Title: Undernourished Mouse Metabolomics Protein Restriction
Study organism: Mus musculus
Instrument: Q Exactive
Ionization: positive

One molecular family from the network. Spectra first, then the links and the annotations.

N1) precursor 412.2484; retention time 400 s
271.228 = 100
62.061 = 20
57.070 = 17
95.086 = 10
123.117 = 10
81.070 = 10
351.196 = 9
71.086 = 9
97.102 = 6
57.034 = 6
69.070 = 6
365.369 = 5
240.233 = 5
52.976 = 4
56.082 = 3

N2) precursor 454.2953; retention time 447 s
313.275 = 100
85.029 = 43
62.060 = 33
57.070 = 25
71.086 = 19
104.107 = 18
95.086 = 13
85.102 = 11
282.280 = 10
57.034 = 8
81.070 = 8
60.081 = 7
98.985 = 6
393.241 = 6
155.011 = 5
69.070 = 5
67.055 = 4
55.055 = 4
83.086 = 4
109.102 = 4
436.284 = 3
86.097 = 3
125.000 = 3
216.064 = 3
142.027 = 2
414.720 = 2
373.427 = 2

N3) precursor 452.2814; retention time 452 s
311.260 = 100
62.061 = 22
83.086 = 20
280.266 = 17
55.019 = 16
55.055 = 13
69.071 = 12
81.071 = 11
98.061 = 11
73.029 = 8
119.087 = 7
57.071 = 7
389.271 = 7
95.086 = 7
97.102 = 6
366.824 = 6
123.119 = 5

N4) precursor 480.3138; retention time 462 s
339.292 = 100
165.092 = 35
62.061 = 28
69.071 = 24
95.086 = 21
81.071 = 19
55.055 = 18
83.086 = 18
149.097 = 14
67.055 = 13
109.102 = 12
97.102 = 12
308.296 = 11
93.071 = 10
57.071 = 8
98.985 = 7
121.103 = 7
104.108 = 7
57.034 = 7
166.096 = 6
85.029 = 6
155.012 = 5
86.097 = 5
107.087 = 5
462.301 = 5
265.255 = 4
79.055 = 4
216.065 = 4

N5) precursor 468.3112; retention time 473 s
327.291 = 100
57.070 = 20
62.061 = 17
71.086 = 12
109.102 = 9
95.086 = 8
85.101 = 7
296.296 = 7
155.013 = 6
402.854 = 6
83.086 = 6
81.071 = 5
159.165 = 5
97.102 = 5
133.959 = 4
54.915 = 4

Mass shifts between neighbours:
N5 - N1: 56.063 (+C4H8)
N3 - N1: 40.033 (+C3H4)
N5 - N2: 14.016 (+CH2)
N4 - N2: 26.019 (+C2H2)

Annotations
N1: Lipid: LPE 13:0 (C18H38NO7P, [M+H]+). The spectrum gives chain length, not branching or attachment site.
N5: Main product ions: 327.291 C20H39O3+, 57.070 C4H9+. Lipid: LPE 17:0 (C22H46NO7P, [M+H]+).
N3: Fragments: 311.260 C19H35O3+, 280.266 C18H34NO+, 83.086 C6H11+, 62.061 C2H8NO+, 55.055 C4H7+, 55.019 C3H3O+. LPE 16:1, C21H42NO7P, [M+H]+; lysophosphatidylethanolamine by its class-specific fragments.
N2: Level 3: LPE 16:0 | C21H44NO7P | [M+H]+. The spectrum gives chain length, not branching or attachment site.
N4: [M+H]+ of LPE 18:1, C23H46NO7P (rule-based lipid annotation).
